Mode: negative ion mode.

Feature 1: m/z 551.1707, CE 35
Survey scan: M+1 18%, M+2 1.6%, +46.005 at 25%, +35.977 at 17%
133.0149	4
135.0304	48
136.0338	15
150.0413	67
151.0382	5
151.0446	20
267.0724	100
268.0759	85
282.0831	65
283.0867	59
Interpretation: Unassigned. Retention 242 s.

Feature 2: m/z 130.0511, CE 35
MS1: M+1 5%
61.9878	3
88.0398	100	C3H6NO2- (loss of C2H2O)
130.0502	9	C5H8NO3- precursor
Interpretation: Ion formula C5H8NO3-; adduct and structure open. Possibly formed in the source. Confidence 0.99. Retention 139 s.

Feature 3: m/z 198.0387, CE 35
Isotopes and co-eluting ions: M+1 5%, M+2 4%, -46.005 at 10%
88.0398	100	C3H6NO2-
91.9117	12
107.9063	10
117.9279	6
130.0502	73	C5H8NO3- (loss of CHNaO2)
130.0867	17
135.9010	7
148.8308	3
160.8411	6
162.8383	22
Interpretation: Ion formula C6H9NNaO5-; adduct and structure open. Likely class: Carboxylic acids and derivatives. This ion alone may not settle the call. Confidence 0.97. Retention 145 s.

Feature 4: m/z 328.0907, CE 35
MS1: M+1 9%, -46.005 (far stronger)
108.0197	3
133.0148	14
134.0464	2
150.0412	100	C5H4N5O-
282.0830	49	C10H12N5O5- (loss of CH2O2)
Interpretation: Ion formula C11H14N5O7-; adduct and structure open. Confidence 1.00. Retention 242 s.

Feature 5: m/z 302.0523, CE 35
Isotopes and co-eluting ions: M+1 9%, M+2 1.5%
110.0240	100	C5H4NO2-
111.0079	3
128.0345	20	C5H6NO3-
196.0600	3
240.0502	20	C10H10NO6- (loss of CH2O3)
Interpretation: Ion C11H12NO9-, likely [M-H]- of C11H13NO9; structure open. Likely class: Carboxylic acids and derivatives. Confidence 0.98. Retention 248 s.
Ranked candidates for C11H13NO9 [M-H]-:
O=C(O)CCC(C(=O)O)N1C(=O)CC(O)(CC(=O)O)C1=O: 0.12
O=C(O)C=C(CC(=O)NC(CCC(=O)O)C(=O)O)C(=O)O (in silico): 0.11
other: 0.77

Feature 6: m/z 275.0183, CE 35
78.9585	66	O3P-
96.9690	100	H2O4P-
99.0082	10	C4H3O3-
101.9403	48
129.0184	8	C5H5O4-
145.9299	33
170.9597	9
177.0393	9	C6H9O6- (loss of H3PO4)
257.0058	9	C6H10O9P- (loss of H2O)
275.0164	33	C6H12O10P- precursor
Interpretation: Ion formula C6H12O10P-; adduct and structure open. Confidence 1.00. Retention 134 s.

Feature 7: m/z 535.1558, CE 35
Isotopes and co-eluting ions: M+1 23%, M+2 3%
135.0306	38	C5H3N4O-
267.0728	100
Interpretation: Ion formula C20H23N8O10-; adduct and structure open. Likely class: Purine nucleosides. Confidence 0.99. Retention 238 s.

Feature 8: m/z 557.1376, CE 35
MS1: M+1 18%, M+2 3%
135.0305	53	C5H3N4O-
267.0724	100
425.0923	3
557.1339	47	C20H22N8NaO10- precursor
Interpretation: Ion formula C20H22N8NaO10-; adduct and structure open. This ion alone may not settle the call. Confidence 0.97. Retention 239 s.

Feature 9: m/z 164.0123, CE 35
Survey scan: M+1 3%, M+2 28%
119.9068	25
128.0346	100	C5H6NO3- (loss of HCl)
Interpretation: Ion formula C5H7ClNO3-; adduct and structure open. Confidence 0.99. Retention 114 s.
Ranked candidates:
Pyroglutamic acid, O=C1CCC(C(=O)O)N1 as [M+Cl]-: 0.28
2-amino-5-chloro-5-oxopentanoic acid, NC(CCC(=O)Cl)C(=O)O as [M-H]-: 0.14
4-(carbonochloridoylamino)butanoic acid, O=C(O)CCCNC(=O)Cl as [M-H]-: 0.06
4-Oxoproline, O=C1CNC(C(=O)O)C1 as [M+Cl]-: 0.03
other: 0.49

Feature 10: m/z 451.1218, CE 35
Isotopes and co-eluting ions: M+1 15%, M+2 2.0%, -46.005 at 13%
111.0191	100	C4H3N2O2-
152.0344	2
405.1131	31	C15H21N2O11- (loss of CH2O2)
Interpretation: Ion formula C16H23N2O13-; adduct and structure open. Likely class: Pyrimidine nucleosides. Confidence 0.99. Retention 238 s.

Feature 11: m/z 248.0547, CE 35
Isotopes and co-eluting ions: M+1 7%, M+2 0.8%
93.0340	5	C6H5O-
96.9595	21
96.9689	4
107.0496	4	C7H7O-
119.0495	16	C8H7O-
128.0346	13	C5H6NO3-
163.0392	21	C9H7O3- (loss of CH4NNaO2)
180.0656	100	C9H10NO3- (loss of CHNaO2)
202.0475	20	C9H9NNaO3- (loss of CH2O2)
248.0531	3	C10H11NNaO5- precursor
Interpretation: Ion formula C10H11NNaO5-; adduct and structure open. Likely class: Carboxylic acids and derivatives. This ion alone may not settle the call. Confidence 0.98. Retention 121 s.

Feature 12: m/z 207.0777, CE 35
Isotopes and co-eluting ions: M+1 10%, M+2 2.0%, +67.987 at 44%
72.0086	5	C2H2NO2-
92.0500	4	C6H6N- (*c1ccccc1N)
116.0496	5	C8H6N- (loss of C2H5NO3)
118.0654	13	C8H8N- (loss of C2H3NO3)
128.0498	18	C9H6N- (loss of CH5NO3)
131.0368	11	C8H5NO-•
135.0290	3
144.0446	100	C9H6NO- (loss of CH5NO2)
146.0602	35	C9H8NO- (loss of CH3NO2)
190.0499	26	C10H8NO3- (loss of NH3)
Interpretation: Kynurenine, C10H12N2O3, [M-H]-, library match (level 2). SMILES Nc1ccccc1C(=O)CC(N)C(=O)O. Retention 247 s.

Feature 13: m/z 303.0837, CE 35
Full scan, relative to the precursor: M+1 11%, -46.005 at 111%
110.0240	36	C5H4NO2-
111.0272	15
124.0394	22	C6H6NO2-
125.0348	41	C5H5N2O2-
135.0302	25
148.8077	23
148.8142	20
149.0568	13	C4H9N2O4-
257.0765	100	C10H13N2O6- (loss of CH2O2)
267.0722	34
Interpretation: Ion formula C11H15N2O8-; adduct and structure open. Confidence 1.00. Retention 258 s.

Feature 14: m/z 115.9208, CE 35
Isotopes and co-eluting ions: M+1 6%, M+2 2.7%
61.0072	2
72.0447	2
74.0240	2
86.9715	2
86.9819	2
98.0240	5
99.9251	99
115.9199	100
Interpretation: Not annotated. Retention 151 s.

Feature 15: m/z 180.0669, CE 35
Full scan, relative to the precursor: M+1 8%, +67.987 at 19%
72.0085	13	C2H2NO2-
74.0240	3	C2H4NO2- glycinate
93.0339	24	C6H5O- (*c1ccc(O)cc1)
106.0416	3
107.0494	3	C7H7O- (*Cc1ccc(O)cc1)
119.0495	71	C8H7O- (loss of CH3NO2)
136.0759	3	C8H10NO- (loss of CO2)
163.0391	76	C9H7O3- (loss of NH3)
180.0656	100	C9H10NO3- precursor
Interpretation: Neutral formula C9H11NO3 ([M-H]-); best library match Tyrosine, SMILES NC(Cc1ccc(O)cc1)C(=O)O. Possibly an in-source product of scan 11. Retention 122 s.

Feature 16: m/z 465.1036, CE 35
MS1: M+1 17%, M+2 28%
92.0248	3
135.0304	100	C5H3N4O-
169.0721	3
187.0825	4	C6H11N4O3-
429.1241	33	C16H21N4O10- (loss of HCl)
Interpretation: Ion C16H22ClN4O10-, likely [M+Cl]- of C16H22N4O10; structure open. Likely class: Purine nucleosides. This ion alone may not settle the call. Confidence 0.92. Retention 253 s.

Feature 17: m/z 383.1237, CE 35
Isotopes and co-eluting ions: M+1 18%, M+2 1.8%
93.0340	4	C6H5O- (*c1ccc(O)cc1)
107.0496	5
119.0496	8	C8H7O-
163.0392	21	C9H7O3- (*C(Cc1ccc(O)cc1)C(=O)O)
180.0656	100	C9H10NO3-
202.0475	35	C9H9NNaO3-
383.1206	39	C18H20N2NaO6- precursor
Interpretation: Putatively Tyrosine (C9H11NO3, [2M+Na-2H]-): NC(Cc1ccc(O)cc1)C(=O)O. Retention 121 s.

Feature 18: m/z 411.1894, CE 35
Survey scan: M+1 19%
88.0398	11	C3H6NO2-
114.0553	15	C5H8NO2-
128.0345	4	C5H6NO3-
138.0552	6	C7H8NO2-
141.1026	6	C7H13N2O-
181.0972	7	C9H13N2O2-
185.0921	73	C8H13N2O3-
225.0869	5	C10H13N2O4-
393.1763	4	C18H25N4O6- (loss of H2O)
411.1866	100	C18H27N4O7- precursor
Interpretation: Ion C18H27N4O7-, likely [M-H]- of C18H28N4O7; structure open. Confidence 0.98. Retention 249 s.
Ranked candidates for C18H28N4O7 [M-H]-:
CC(NC(=O)C1CCCN1C(=O)C1CCCN1C(=O)C(N)CCC(=O)O)C(=O)O (in silico): 0.10
CC(NC(=O)C1CCCN1C(=O)C(CCC(=O)O)NC(=O)C1CCCN1)C(=O)O (in silico): 0.08
other: 0.82

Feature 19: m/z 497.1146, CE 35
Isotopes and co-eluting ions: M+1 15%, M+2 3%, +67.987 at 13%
92.0247	3
135.0304	100	C5H3N4O-
157.0122	13
289.0543	14
429.1239	21	C16H21N4O10- (loss of CHNaO2)
451.1061	28	C16H20N4NaO10- (loss of CH2O2)
497.1107	3	C17H22N4NaO12- precursor
Interpretation: Ion formula C17H22N4NaO12-; adduct and structure open. This ion alone may not settle the call. Confidence 0.97. Retention 253 s.

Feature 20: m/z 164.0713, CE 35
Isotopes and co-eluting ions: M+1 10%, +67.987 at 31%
72.0085	21	C2H2NO2- (loss of C7H8)
91.0548	3
147.0443	100	C9H7O2- (loss of NH3)
164.0707	56	C9H10NO2- precursor
Interpretation: Phenylalanine, NC(Cc1ccccc1)C(=O)O; C9H11NO2, [M-H]-. No standard was run. Likely class: Carboxylic acids and derivatives. Confidence 0.97. Retention 263 s.
Ranked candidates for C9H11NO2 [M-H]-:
Phenylalanine, NC(Cc1ccccc1)C(=O)O: 0.97
other: 0.03

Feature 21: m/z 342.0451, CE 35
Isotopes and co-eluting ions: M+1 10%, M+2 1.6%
87.0081	3
111.0080	14	C5H3O3-
148.0369	10	C6H7NNaO2-
150.0163	3
166.0476	100	C6H9NNaO3-
168.0269	30	C5H7NNaO4-
194.0424	87	C7H9NNaO4-
220.0217	6	C8H7NNaO5-
238.0321	61	C8H9NNaO6-
342.0425	35	C11H13NNaO10- precursor
Interpretation: Ion C11H13NNaO10-, likely [M+Na-2H]- of C11H15NO10; structure open. This ion alone may not settle the call. Confidence 0.93. Retention 248 s.

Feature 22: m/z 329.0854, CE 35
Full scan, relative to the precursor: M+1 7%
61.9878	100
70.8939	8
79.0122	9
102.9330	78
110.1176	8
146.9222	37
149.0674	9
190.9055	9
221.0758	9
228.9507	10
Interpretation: No confident match or formula. Retention 228 s.

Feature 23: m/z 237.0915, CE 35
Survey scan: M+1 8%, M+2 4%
73.0402	10	C2H5N2O-
79.9568	24
80.9646	8	HO3S-
101.9403	4
106.9802	9	C2H3O3S-
116.9279	11
119.0494	6	C8H7O-
177.9022	7
180.0658	6
237.0902	100	C8H17N2O4S- precursor
Interpretation: Ion C8H17N2O4S-, likely [M-H]- of C8H18N2O4S; structure open. Confidence 0.94. Retention 233 s.

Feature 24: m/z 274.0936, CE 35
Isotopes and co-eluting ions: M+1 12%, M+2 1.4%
89.0238	100	C3H5O3-
99.9957	6
100.0396	16	C4H6NO2-
112.0398	5	C5H6NO2-
123.9342	5
226.0874	6
232.0809	6	C9H14NO6- (loss of C2H2O)
240.0145	6
274.0919	95	C11H16NO7- precursor
Interpretation: Ion C11H16NO7-, likely [M-H]- of C11H17NO7; structure open. Confidence 0.94. Retention 273 s.
Ranked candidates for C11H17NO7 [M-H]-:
CC(O)=NC1C2OCC(O2)C(O)C1OC(C)C(=O)O: 0.43
CC(=O)NC1C2COC(O2)C(O)C1OC(C)C(=O)O: 0.06
other: 0.51

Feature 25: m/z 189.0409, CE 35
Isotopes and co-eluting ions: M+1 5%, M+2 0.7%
86.0002	12
99.0082	61	C4H3O3- (loss of C3H6O3)
100.9329	4
101.0046	5
113.9953	14	C4H2O4-•
129.0186	100	C5H5O4- (loss of C2H4O2)
144.8971	6
160.8915	5
174.0160	23	C6H6O6-•
189.0393	37	C7H9O6- precursor
Interpretation: Ion formula C7H9O6-; adduct and structure open. Confidence 0.99. Retention 136 s.

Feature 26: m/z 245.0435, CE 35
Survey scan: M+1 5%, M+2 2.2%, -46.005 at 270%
78.9584	92	O3P-
85.0287	2
96.9593	2
96.9690	15	H2O4P-
129.0186	6	C5H5O4-
147.0287	8	C5H7O5- (loss of CH7O3P)
152.9949	99	C3H6O5P- (loss of C3H8O3)
171.0054	44	C3H8O6P- (loss of C3H6O2)
208.9539	3
245.0419	100	C6H14O8P- precursor
Interpretation: Ion formula C6H14O8P-; adduct and structure open. Confidence 1.00. Retention 88 s.

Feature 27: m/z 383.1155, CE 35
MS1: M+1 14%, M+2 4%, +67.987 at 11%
86.9905	3	C3H3OS-
134.0464	100	C5H4N5- deprotonated adenine
188.0376	3	C7H10NO3S-
248.0584	2	C9H14NO5S- (*C1OC(CSCCC(N)C(=O)O)C(O)C1O)
383.1124	21	C14H19N6O5S- precursor
Interpretation: [M-H]- of S-adenosylhomocysteine (C14H20N6O5S); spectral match. Nc1ncnc2c1ncn2C1OC(CSCCC(N)C(=O)O)C(O)C1O. Retention 157 s.

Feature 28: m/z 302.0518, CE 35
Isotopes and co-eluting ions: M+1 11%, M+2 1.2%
96.9594	4
96.9690	5
108.0197	9	C4H2N3O-
151.0253	100	C5H3N4O2-
Interpretation: Ion C10H9N5NaO5-, likely [M+Na-2H]- of C10H11N5O5; structure open. This ion alone may not settle the call. Confidence 0.92. Retention 120 s.

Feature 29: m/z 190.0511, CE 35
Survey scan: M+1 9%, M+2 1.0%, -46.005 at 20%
92.0498	6	C6H6N- (loss of C4H2O3)
100.9328	16
101.9511	15
112.0398	21
118.0653	9	C8H8N- (loss of C2O3)
128.0496	8	C9H6N- (loss of CH2O3)
131.0366	8
144.0445	100	C9H6NO- (loss of CH2O2)
145.8984	8
146.0603	8	C9H8NO- (loss of CO2)
Interpretation: Ion formula C10H8NO3-; adduct and structure open. Confidence 0.99. Retention 248 s.

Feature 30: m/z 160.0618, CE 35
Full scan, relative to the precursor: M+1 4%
61.9877	4
72.0448	6	C3H6NO- (loss of C3H4O3)
74.0242	100	C2H4NO2- (loss of C4H6O2)
78.9583	4
98.0241	40	C4H4NO2- (loss of C2H6O2)
98.0604	5	C5H8NO- (loss of CH2O3)
116.0347	15	C4H6NO3- (loss of C2H4O)
116.9278	4
127.8695	4
160.0605	10	C6H10NO4- precursor
Interpretation: Ion C6H10NO4-, likely [M-H]- of C6H11NO4; structure open. Confidence 1.00. Retention 107 s.
Ranked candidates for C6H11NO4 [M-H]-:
N-acetyl-threonine, CC(=O)NC(C(=O)O)C(C)O: 0.26
3-hydroxybutyroyl glycine, CC(O)CC(=O)NCC(=O)O: 0.05
other: 0.69

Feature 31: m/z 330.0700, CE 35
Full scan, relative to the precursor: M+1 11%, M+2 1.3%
61.9878	100
135.0304	10	C5H3N4O-
150.0412	2
267.0723	10
Interpretation: Formula only (level 4): ion C10H12N5O8-; adduct uncertain. Retention 238 s.

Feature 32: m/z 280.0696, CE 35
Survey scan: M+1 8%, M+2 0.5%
108.0197	11	C4H2N3O-
128.0346	2
147.9375	5
151.0253	100	C5H3N4O2-
Interpretation: Ion C10H10N5O5-, likely [M-H]- of C10H11N5O5; structure open. Confidence 0.99. Retention 118 s.

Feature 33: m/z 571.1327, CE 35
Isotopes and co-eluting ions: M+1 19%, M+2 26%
135.0304	16	C5H3N4O-
267.0723	100
303.0488	9
Interpretation: Ion formula C20H24ClN8O10-; adduct and structure open. This ion alone may not settle the call. Confidence 0.97. Retention 240 s.

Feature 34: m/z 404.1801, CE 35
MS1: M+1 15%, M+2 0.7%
131.0818	71	C5H11N2O2-
174.0874	38	C6H12N3O3-
201.1347	48	C8H17N4O2-
243.1450	15	C10H19N4O3-
287.1347	90	C11H19N4O5-
299.1349	15	C12H19N4O5-
317.1451	100	C12H21N4O6- (loss of C3H5NO2)
360.1508	75	C13H22N5O7- (loss of C2H4O)
361.1715	18	C14H25N4O7- (loss of HNCO)
404.1767	56	C15H26N5O8- precursor
Interpretation: Ion formula C15H26N5O8-; adduct and structure open. Confidence 1.00. Retention 175 s.

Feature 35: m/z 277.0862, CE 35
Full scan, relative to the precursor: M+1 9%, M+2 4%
82.0291	3	C4H4NO-
128.0345	100	C5H6NO3- (*C(=O)CCC(N)C(=O)O)
148.0428	40	C5H10NO2S- (*NC(CCSC)C(=O)O)
148.8124	2
167.0816	10	C8H11N2O2-
211.0711	3	C9H11N2O4- (loss of CH6OS)
215.0848	6	C9H15N2O2S- (loss of CH2O3)
241.0640	11	C10H13N2O3S- (loss of 2 H2O)
259.0746	19	C10H15N2O4S- (loss of H2O)
277.0846	6	C10H17N2O5S- precursor
Interpretation: Level 2: gamma-Glutamylmethionine | C10H18N2O5S | [M-H]- | CSCCC(NC(=O)CCC(N)C(=O)O)C(=O)O. Retention 265 s.

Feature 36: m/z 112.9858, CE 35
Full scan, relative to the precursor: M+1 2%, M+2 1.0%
56.9844	10
68.9952	100	CF3- (loss of CO2)
82.9011	11
84.9900	24	CF3O- (loss of CO)
85.9397	10
106.8645	12
109.0652	10
Interpretation: Ion formula C2F3O2-; adduct and structure open. Confidence 0.99. Retention 137 s.

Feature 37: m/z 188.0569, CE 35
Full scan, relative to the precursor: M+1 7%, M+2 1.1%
88.0398	14
100.0760	21	C5H10NO- (loss of C2O4)
102.0554	100	C4H8NO2- (loss of C3H2O3)
128.0346	99	C5H6NO3- (loss of C2H4O2)
130.0500	16
141.8674	15
143.8980	14
144.0659	29	C6H10NO3- (loss of CO2)
170.0447	25	C7H8NO4- (loss of H2O)
188.0553	29	C7H10NO5- precursor
Interpretation: C7H11NO5, [M-H]-: N-acetyl-dl-glutamic acid or an isomer (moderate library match). CC(=O)NC(CCC(=O)O)C(=O)O. Retention 136 s.

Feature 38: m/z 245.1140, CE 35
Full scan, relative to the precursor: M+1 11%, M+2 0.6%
84.0448	3
116.0710	83	C5H10NO2-
128.0346	100	C5H6NO3-
165.1024	4	C9H13N2O- (loss of CH4O4)
183.1127	8	C9H15N2O2- (loss of CH2O3)
209.0922	11	C10H13N2O3- (loss of 2 H2O)
227.1030	12	C10H15N2O4- (loss of H2O)
245.1125	6	C10H17N2O5- precursor
Interpretation: Ion formula C10H17N2O5-; adduct and structure open. Likely class: Carboxylic acids and derivatives. Confidence 1.00. Retention 266 s.

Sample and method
Organism: Homo sapiens
Instrument: Thermo Fusion Tribrid Orbitrap
Sample metadata: clinical group: ulcerative colitis; material: colon biopsy; treatment: before FMT-AID; factor: Pre-FMT; chromatography: Reversed phase; ACQUITY UPLC CSH C18 (100 x 1 mm, 1.7 um); sample source: Biopsy
Title: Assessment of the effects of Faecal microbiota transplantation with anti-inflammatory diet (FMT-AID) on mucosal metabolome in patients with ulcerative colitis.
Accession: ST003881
